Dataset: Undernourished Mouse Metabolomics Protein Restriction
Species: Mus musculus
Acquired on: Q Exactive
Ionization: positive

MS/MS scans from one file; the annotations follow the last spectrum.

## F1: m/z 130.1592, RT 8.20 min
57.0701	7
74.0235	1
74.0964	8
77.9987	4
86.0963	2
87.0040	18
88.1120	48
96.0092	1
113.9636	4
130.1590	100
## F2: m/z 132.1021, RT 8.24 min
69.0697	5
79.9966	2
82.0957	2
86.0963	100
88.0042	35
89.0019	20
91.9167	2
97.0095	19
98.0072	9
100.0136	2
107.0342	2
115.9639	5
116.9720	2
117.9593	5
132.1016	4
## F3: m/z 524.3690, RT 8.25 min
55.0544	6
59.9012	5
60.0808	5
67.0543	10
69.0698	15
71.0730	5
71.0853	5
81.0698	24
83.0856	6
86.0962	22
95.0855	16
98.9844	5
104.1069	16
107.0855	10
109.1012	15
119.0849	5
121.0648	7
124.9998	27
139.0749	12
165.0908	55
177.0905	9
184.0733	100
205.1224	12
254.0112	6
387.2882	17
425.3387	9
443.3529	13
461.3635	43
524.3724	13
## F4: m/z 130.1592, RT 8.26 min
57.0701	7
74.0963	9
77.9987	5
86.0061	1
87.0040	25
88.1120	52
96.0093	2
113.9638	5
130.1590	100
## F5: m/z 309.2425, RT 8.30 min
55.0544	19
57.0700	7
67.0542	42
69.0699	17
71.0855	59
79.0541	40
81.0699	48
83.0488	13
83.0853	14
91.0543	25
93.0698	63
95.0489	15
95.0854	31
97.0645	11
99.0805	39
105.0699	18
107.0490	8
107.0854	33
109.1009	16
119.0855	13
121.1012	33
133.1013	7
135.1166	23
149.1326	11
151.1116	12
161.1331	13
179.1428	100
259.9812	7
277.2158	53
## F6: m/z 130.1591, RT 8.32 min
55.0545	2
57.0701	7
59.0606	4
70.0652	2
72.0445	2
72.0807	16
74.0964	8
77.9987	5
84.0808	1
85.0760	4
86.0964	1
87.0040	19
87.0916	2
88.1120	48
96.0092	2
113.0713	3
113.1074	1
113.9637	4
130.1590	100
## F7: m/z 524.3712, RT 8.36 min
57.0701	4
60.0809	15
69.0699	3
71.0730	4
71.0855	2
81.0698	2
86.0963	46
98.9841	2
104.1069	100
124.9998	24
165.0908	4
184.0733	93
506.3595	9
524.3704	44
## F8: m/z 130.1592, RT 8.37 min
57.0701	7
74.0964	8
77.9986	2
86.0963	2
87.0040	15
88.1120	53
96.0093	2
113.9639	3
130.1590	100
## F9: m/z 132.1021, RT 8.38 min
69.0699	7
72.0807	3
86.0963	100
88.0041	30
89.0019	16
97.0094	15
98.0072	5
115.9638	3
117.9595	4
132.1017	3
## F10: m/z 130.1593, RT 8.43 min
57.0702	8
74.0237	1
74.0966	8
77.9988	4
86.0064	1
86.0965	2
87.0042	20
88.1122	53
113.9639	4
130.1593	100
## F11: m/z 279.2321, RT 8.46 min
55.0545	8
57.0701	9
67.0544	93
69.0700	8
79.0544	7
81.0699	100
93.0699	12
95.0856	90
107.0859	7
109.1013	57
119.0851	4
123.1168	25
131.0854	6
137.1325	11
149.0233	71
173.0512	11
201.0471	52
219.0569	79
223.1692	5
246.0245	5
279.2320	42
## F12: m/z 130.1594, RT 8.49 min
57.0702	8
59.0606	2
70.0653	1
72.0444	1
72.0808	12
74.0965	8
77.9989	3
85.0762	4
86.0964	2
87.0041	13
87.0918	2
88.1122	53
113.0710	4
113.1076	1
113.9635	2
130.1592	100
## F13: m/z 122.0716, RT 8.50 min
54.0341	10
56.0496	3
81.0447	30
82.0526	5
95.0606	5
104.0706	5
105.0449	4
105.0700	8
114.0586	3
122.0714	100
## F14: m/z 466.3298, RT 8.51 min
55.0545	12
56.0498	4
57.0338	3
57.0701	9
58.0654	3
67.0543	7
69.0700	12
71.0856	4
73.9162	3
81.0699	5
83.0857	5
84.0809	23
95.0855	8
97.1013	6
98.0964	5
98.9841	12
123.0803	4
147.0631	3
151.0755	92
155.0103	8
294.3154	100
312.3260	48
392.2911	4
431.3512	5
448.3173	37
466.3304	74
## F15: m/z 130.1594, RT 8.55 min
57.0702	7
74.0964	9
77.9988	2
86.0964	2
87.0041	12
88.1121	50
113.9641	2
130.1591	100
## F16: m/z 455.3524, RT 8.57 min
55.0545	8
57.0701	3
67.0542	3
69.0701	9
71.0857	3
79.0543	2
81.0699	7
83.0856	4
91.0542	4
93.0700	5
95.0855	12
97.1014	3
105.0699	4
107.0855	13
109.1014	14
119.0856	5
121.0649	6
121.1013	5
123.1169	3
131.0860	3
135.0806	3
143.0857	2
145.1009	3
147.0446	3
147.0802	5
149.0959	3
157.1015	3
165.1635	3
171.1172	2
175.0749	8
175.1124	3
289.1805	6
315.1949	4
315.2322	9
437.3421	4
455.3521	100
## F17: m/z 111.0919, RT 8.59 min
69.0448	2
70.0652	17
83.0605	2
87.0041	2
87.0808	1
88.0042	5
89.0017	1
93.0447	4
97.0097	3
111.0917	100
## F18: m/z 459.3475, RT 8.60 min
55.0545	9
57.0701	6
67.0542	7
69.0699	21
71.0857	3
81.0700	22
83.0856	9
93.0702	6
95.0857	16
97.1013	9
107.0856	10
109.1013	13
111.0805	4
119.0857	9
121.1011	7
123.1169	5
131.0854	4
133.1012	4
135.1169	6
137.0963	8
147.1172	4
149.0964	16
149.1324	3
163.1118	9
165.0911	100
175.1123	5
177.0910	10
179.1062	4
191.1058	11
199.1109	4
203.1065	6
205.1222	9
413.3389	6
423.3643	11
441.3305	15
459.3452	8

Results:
F1 (130.1592): The ion is C8H20N+. May be an in-source fragment.
F2 (132.1021): Ion C6H14NO2+, likely [M+H]+ of C6H13NO2; structure open. Likely class: Carboxylic acids and derivatives.
Ranked candidates for C6H13NO2 [M+H]+: 0.13 Leucine, CC(C)CC(N)C(=O)O; 0.06 Isoleucine, CCC(C)C(N)C(=O)O; 0.04 Norleucine, CCCCC(N)C(=O)O; 0.77 something else
F3 (524.3690): lysophosphatidylcholine; LPC 18:0; C26H54NO7P; [M+H]+. Branching and the place of the chain on the backbone are not determined.
F4 (130.1592): The ion is C8H20N+. May be an in-source fragment.
F5 (309.2425): The ion is C19H33O3+.
F6 (130.1591): The ion is C8H20N+.
F7 (524.3712): Level 3: LPC 18:0 | C26H54NO7P | [M+H]+. Branching and the place of the chain on the backbone are not determined.
F8 (130.1592): The ion is C8H20N+.
F9 (132.1021): Ion C6H14NO2+, likely [M+H]+ of C6H13NO2; structure open. Likely class: Carboxylic acids and derivatives.
Ranked candidates for C6H13NO2 [M+H]+: 0.13 Leucine, CC(C)CC(N)C(=O)O; 0.06 Isoleucine, CCC(C)C(N)C(=O)O; 0.04 Norleucine, CCCCC(N)C(=O)O; 0.77 something else
F10 (130.1593): The ion is C8H20N+.
F11 (279.2321): The ion is C18H31O2+.
F12 (130.1594): The ion is C8H20N+.
F13 (122.0716): The ion is C6H8N3+.
F14 (466.3298): Ion C23H49NO6P+, likely [M+H]+ of C23H48NO6P; structure open.
F15 (130.1594): The ion is C8H20N+.
F16 (455.3524): The ion is C30H47O3+.
F17 (111.0919): The ion is C6H11N2+.
F18 (459.3475): The ion is C29H47O4+. Likely class: Prenol lipids.
